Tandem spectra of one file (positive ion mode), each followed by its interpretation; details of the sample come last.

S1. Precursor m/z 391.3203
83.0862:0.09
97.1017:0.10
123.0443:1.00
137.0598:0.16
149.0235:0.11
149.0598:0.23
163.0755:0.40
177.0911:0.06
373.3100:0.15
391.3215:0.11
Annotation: The ion is C25H43O3+. RT 424 s.
Chance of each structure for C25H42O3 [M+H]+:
- 1-(3,5-dihydroxyphenyl)nonadecan-2-one, CCCCCCCCCCCCCCCCCC(=O)Cc1cc(O)cc(O)c1, p=10%
- OCCCCCCCCCCC=CCCCCCCCc1cc(O)cc(O)c1 (in silico), p=3%
- something else, p=87%
Peaks:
- 83.0862 C6H11+
- 97.1017 C7H13+
- 123.0443 C7H7O2+
- 137.0598 C8H9O2+
- 149.0598 C9H9O2+
- 163.0755 C10H11O2+
- 177.0911 C11H13O2+
- 373.3100 C25H41O2+ loss of H2O
- 391.3215 C25H43O3+ (precursor)

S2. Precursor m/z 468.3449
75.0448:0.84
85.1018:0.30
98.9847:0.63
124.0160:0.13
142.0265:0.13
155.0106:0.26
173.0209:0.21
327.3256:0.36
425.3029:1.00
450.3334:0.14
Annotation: The ion is C23H51NO6P+. Likely class: Glycerophospholipids. RT 392 s.
Peaks:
- 75.0448 C3H7O2+
- 85.1018 C6H13+
- 98.9847 H4O4P+
- 124.0160 C2H7NO3P+
- 142.0265 C2H9NO4P+
- 155.0106 C3H8O5P+
- 173.0209 C3H10O6P+
- 327.3256 C21H43O2+
- 425.3029 C21H46O6P+ loss of C2H5N

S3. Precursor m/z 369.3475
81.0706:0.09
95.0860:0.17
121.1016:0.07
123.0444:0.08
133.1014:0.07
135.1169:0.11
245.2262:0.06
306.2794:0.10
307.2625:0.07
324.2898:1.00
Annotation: The ion is C22H45N2O2+. RT 400 s.
Peaks:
- 81.0706 C6H9+
- 95.0860 C7H11+
- 123.0444 C7H7O2+
- 133.1014 C10H13+
- 135.1169 C10H15+
- 306.2794 C20H36NO+ loss of C2H9NO
- 324.2898 C20H38NO2+ loss of C2H7N

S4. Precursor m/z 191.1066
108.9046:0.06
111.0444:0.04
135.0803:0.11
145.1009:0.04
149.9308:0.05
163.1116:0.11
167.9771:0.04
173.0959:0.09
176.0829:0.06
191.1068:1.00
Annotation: The ion is C12H15O2+. RT 438 s.
Peaks:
- 111.0444 C6H7O2+ loss of C6H8
- 135.0803 C9H11O+ loss of C3H4O
- 145.1009 C11H13+ loss of CH2O2
- 163.1116 C11H15O+ loss of CO
- 173.0959 C12H13O+ loss of H2O
- 176.0829 C11H12O2+•
- 191.1068 C12H15O2+ (precursor)

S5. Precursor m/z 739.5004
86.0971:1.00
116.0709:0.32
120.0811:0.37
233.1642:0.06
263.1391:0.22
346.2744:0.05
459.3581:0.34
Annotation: Likely formula C42H66N4O7 ([M+H]+, ion C42H67N4O7+). Likely class: Carboxylic acids and derivatives. RT 434 s.
Chance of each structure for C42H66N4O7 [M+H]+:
- CCCCCC=CCC=CCCCCCCCC(=O)NC(C(=O)NC(C(=O)NC(Cc1ccccc1)C(=O)N1CCCC1C(=O)O)C(C)CC)C(C)O (in silico), p=18%
- something else, p=82%
Peaks:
- 86.0971 C5H12N+
- 116.0709 C5H10NO2+
- 120.0811 C8H10N+
- 263.1391 C14H19N2O3+
- 346.2744 C22H36NO2+
- 459.3581 C28H47N2O3+

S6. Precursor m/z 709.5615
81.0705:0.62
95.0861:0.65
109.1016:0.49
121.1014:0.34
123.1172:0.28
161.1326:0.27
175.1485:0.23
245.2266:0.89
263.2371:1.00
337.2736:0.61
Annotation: The ion is C42H77O8+. RT 423 s.
Peaks:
- 81.0705 C6H9+
- 95.0861 C7H11+
- 109.1016 C8H13+
- 123.1172 C9H15+
- 161.1326 C12H17+
- 175.1485 C13H19+
- 245.2266 C18H29+
- 263.2371 C18H31O+
- 337.2736 C21H37O3+

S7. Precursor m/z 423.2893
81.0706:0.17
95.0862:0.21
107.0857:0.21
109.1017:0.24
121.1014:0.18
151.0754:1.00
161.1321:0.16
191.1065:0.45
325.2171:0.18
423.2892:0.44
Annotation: The ion is C28H39O3+. RT 433 s.
Peaks:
- 81.0706 C6H9+
- 95.0862 C7H11+
- 107.0857 C8H11+
- 109.1017 C8H13+
- 151.0754 C9H11O2+
- 161.1321 C12H17+
- 191.1065 C12H15O2+
- 325.2171 C22H29O2+ loss of C6H10O
- 423.2892 C28H39O3+ (precursor)

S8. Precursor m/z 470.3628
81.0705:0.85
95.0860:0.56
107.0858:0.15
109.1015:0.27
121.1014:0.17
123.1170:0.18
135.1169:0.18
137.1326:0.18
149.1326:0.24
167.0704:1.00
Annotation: The ion is C30H48NO3+. Likely class: Prenol lipids. RT 500 s.
Peaks:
- 81.0705 C6H9+
- 95.0860 C7H11+
- 107.0858 C8H11+
- 109.1015 C8H13+
- 123.1170 C9H15+
- 135.1169 C10H15+
- 137.1326 C10H17+
- 149.1326 C11H17+
- 167.0704 C9H11O3+

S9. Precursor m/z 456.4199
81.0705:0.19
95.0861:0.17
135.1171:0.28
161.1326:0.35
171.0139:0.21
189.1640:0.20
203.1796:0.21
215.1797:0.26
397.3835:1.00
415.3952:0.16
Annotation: Level 4: C29H50O | [M+CH3CN+H]+. RT 507 s.
Peaks:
- 81.0705 C6H9+
- 95.0861 C7H11+
- 135.1171 C10H15+
- 161.1326 C12H17+
- 189.1640 C14H21+
- 203.1796 C15H23+
- 215.1797 C16H23+
- 397.3835 C29H49+ loss of C2H5NO
- 415.3952 C29H51O+ loss of C2H3N

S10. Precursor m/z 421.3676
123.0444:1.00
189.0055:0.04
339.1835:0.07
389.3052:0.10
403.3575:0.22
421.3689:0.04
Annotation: Likely formula C27H48O3 ([M+H]+, ion C27H49O3+). Likely class: Fatty Acyls. RT 471 s.
Chance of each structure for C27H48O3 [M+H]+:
- 5-(2-hydroxyhenicosyl)benzene-1,3-diol, CCCCCCCCCCCCCCCCCCCC(O)Cc1cc(O)cc(O)c1 (in silico), p=13%
- something else, p=87%
Peaks:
- 123.0444 C7H7O2+
- 403.3575 C27H47O2+ loss of H2O
- 421.3689 C27H49O3+ (precursor)

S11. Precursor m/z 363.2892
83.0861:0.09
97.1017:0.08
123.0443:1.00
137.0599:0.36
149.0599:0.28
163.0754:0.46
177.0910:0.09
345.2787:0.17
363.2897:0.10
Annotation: The ion is C23H39O3+. RT 401 s.
Peaks:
- 83.0861 C6H11+
- 97.1017 C7H13+
- 123.0443 C7H7O2+
- 137.0599 C8H9O2+
- 149.0599 C9H9O2+
- 163.0754 C10H11O2+
- 177.0910 C11H13O2+
- 345.2787 C23H37O2+ loss of H2O
- 363.2897 C23H39O3+ (precursor)

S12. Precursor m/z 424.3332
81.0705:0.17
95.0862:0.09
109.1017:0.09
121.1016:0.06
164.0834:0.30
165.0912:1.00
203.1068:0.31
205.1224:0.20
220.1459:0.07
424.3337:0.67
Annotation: Level 4: C29H44O2+. RT 520 s.
Peaks:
- 81.0705 C6H9+
- 95.0862 C7H11+
- 109.1017 C8H13+
- 164.0834 C10H12O2+•
- 165.0912 C10H13O2+
- 203.1068 C13H15O2+
- 205.1224 C13H17O2+
- 424.3337 C29H44O2+ (precursor)

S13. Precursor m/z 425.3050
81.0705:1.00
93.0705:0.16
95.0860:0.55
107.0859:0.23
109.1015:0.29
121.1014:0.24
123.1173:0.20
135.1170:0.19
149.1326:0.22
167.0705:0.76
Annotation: The ion is C28H41O3+. RT 491 s.
Peaks:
- 81.0705 C6H9+
- 93.0705 C7H9+
- 95.0860 C7H11+
- 107.0859 C8H11+
- 109.1015 C8H13+
- 123.1173 C9H15+
- 135.1170 C10H15+
- 149.1326 C11H17+
- 167.0705 C9H11O3+

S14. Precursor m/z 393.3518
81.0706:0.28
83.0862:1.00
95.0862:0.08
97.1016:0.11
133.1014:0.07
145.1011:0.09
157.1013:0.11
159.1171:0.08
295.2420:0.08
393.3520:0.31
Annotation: Ion formula probably C29H45+. RT 494 s.
Chance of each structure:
- 7alpha-Hydroxystigmasterol, CCC(C=CC(C)C1CCC2C3C(O)C=C4CC(O)CCC4(C)C3CCC12C)C(C)C as [M+H-2H2O]+, p=8%
- CCC(C=CC(C)C1CCC2C3C=CC4=CC=CCC4(C)C3CCC12C)C(C)C as [M+H]+, p=5%
- CCC(C=CC(C)C1CCC2C3CC=C4CC(O)CC(O)C4(C)C3CCC12C)C(C)C as [M+H-2H2O]+, p=5%
- something else, p=82%
Peaks:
- 81.0706 C6H9+
- 83.0862 C6H11+
- 95.0862 C7H11+
- 97.1016 C7H13+
- 133.1014 C10H13+
- 145.1011 C11H13+
- 157.1013 C12H13+
- 159.1171 C12H15+
- 295.2420 C22H31+ loss of C7H14
- 393.3520 C29H45+ (precursor)

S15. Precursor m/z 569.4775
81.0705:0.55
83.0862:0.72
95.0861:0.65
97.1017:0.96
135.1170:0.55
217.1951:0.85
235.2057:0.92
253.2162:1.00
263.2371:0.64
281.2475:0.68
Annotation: Formula only (level 4): C34H64O6, [M+H]+. RT 454 s.
Peaks:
- 81.0705 C6H9+
- 83.0862 C6H11+
- 95.0861 C7H11+
- 97.1017 C7H13+
- 135.1170 C10H15+
- 217.1951 C16H25+
- 235.2057 C16H27O+
- 253.2162 C16H29O2+
- 263.2371 C18H31O+
- 281.2475 C18H33O2+

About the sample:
Sample origin: Mus musculus
Instrument: Q Exactive
Study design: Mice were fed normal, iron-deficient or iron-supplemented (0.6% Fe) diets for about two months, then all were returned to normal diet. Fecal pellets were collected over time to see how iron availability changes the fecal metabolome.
Health: healthy
Treatment: iron-deficient diet
Method: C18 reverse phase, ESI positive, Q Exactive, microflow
Material: feces
Diet phase: returned to normal diet
Extract: methanol-water (4:1)
Time: day 0
Data set: 09182020 Mouse diet study microflow
